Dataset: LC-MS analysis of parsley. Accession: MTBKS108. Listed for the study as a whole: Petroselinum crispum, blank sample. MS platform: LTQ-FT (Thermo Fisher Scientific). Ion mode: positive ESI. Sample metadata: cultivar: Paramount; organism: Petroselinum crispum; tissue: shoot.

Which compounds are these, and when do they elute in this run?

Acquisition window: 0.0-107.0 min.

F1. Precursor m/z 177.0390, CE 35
STRONG (> 30 %) | 141.0183 [C6H5O4+]
WEAK (≤ 10 %) | 149.0234 / 159.0290 [C6H7O5+]
Annotation: Ion formula C6H9O6+; adduct and structure open. Confidence 0.97. It comes off at 19.3 min.

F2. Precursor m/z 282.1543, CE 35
STRONG (> 30 %) | 229.1070 [C11H17O5+]
MEDIUM (10–30 %) | 247.1177 [C11H19O6+]
WEAK (≤ 10 %) | 163.0603 / 193.0318 / 211.0966 / 265.1279
Annotation: Ion formula C11H24NO7+; adduct and structure open. Confidence 0.99. It comes off at 26.7 min.

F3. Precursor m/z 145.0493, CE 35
STRONG (> 30 %) | 127.0389 [C6H7O3+]
MEDIUM (10–30 %) | 99.0440 [C5H7O2+]
WEAK (≤ 10 %) | 67.0907 / 69.0439 / 74.9523 / 103.1308 / 112.1001
Annotation: Ion formula C6H9O4+; adduct and structure open. Confidence 0.99. It comes off at 18.8 min.

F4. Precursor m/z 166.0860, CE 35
STRONG (> 30 %) | 120.0807 [C8H10N+] / 149.0596 [C9H9O2+]
MEDIUM (10–30 %) | 148.0756 [C9H10NO+]
Annotation: Ion formula C9H12NO2+; adduct and structure open. Confidence 1.00. It comes off at 30.2 min.

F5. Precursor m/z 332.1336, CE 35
STRONG (> 30 %) | 314.1232 [C14H20NO7+]
MEDIUM (10–30 %) | 152.0707 [C8H10NO2+] / 170.0812 [C8H12NO3+]
WEAK (≤ 10 %) | 136.0758 / 332.1338 [precursor]
Annotation: Ion C14H22NO8+, likely [M+H]+ of C14H21NO8; structure open. Confidence 0.95. It comes off at 21.9 min.
Structure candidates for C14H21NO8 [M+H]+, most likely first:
  Cc1ncc(COCC2OC(O)C(O)C(O)C2O)c(CO)c1O, p=0.07
  Pyridoxine + O-Hex, Cc1ncc(COC2OC(CO)C(O)C(O)C2O)c(CO)c1O, p=0.07
  other, p=0.86

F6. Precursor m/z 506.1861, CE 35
STRONG (> 30 %) | 165.0548 [C9H9O3+] / 309.0972 [C15H17O7+] / 325.1129 [C12H21O10+]
MEDIUM (10–30 %) | 147.0441 [C9H7O2+] / 334.8448 / 344.1344 [C15H22NO8+] / 409.2508
WEAK (≤ 10 %) | 136.0878 / 152.0681 / 308.9833 / 326.8942 / 327.7166 / 370.8576 / 380.9400 / 380.9710 / 389.7633 / 390.9980 / 482.3751
Annotation: Ion formula C21H32NO13+; adduct and structure open. Confidence 0.98. It comes off at 31.5 min.

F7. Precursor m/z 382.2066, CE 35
STRONG (> 30 %) | 167.1068 [C10H15O2+] / 293.1384 [C16H21O5+]
WEAK (≤ 10 %) | 137.0961 [C9H13O+] / 149.0963 [C10H13O+] / 151.1121 / 237.0974 / 275.1276 / 299.1490 / 311.1489 [C16H23O6+] / 347.1699 [C16H27O8+] / 365.1817 [C16H29O9+]
Annotation: Ion C16H32NO9+, likely [M+NH4]+ of C16H28O9; structure open. Confidence 0.94. It comes off at 31.3 min.

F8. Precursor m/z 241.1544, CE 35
STRONG (> 30 %) | 196.0968 [C10H14NO3+] / 241.1549 [precursor]
WEAK (≤ 10 %) | 84.0808 / 128.1071 / 144.1020 [C7H14NO2+] / 164.0707 / 168.1020 / 213.1600 [C11H21N2O2+] / 223.1078
Annotation: Ion formula C12H21N2O3+; adduct and structure open. Confidence 0.95. It comes off at 25.1 min.

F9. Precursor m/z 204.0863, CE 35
STRONG (> 30 %) | 145.0497 [C6H9O4+] / 168.0658 [C8H10NO3+] / 186.0765 [C8H12NO4+]
MEDIUM (10–30 %) | 106.1040 / 144.0657 [C6H10NO3+] / 156.0655 [C7H10NO3+]
WEAK (≤ 10 %) | 73.9181 / 107.9062 / 115.0465 / 115.0582 / 116.0221 / 136.8763 / 152.1959 / 160.9477 / 170.9550 / 171.0784 / 179.9079 / 179.9357
Annotation: Ion formula C8H14NO5+; adduct and structure open. Confidence 0.98. It comes off at 18.3 min.

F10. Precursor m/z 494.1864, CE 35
STRONG (> 30 %) | 321.0821 [C12H17O10+] / 339.0927 [C12H19O11+]
MEDIUM (10–30 %) | 301.1287 [C14H21O7+]
WEAK (≤ 10 %) | 163.0602 [C6H11O5+] / 205.0863 / 247.0970 [C14H15O4+] / 265.1077 [C14H17O5+] / 279.0865 / 285.0612 / 303.0714 [C12H15O9+] / 318.1556 / 322.0857 / 340.0959 / 356.1194 [C12H22NO11+]
Annotation: Ion C20H32NO13+, likely [M+NH4]+ of C20H28O13; structure open. Likely class: Organooxygen compounds. Confidence 0.99. It comes off at 31.8 min.

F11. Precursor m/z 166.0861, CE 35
STRONG (> 30 %) | 120.0807 [C8H10N+ phenylalanine immonium] / 166.0862 [precursor]
MEDIUM (10–30 %) | 149.0596 [C9H9O2+]
WEAK (≤ 10 %) | 148.0754 [C9H10NO+]
Annotation: Phenylalanine, NC(Cc1ccccc1)C(=O)O; C9H11NO2, [M+H]+. No standard was run. Confidence 0.96. It comes off at 29.5 min.
Structure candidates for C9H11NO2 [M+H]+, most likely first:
  Phenylalanine, NC(Cc1ccccc1)C(=O)O, p=0.96
  other, p=0.04
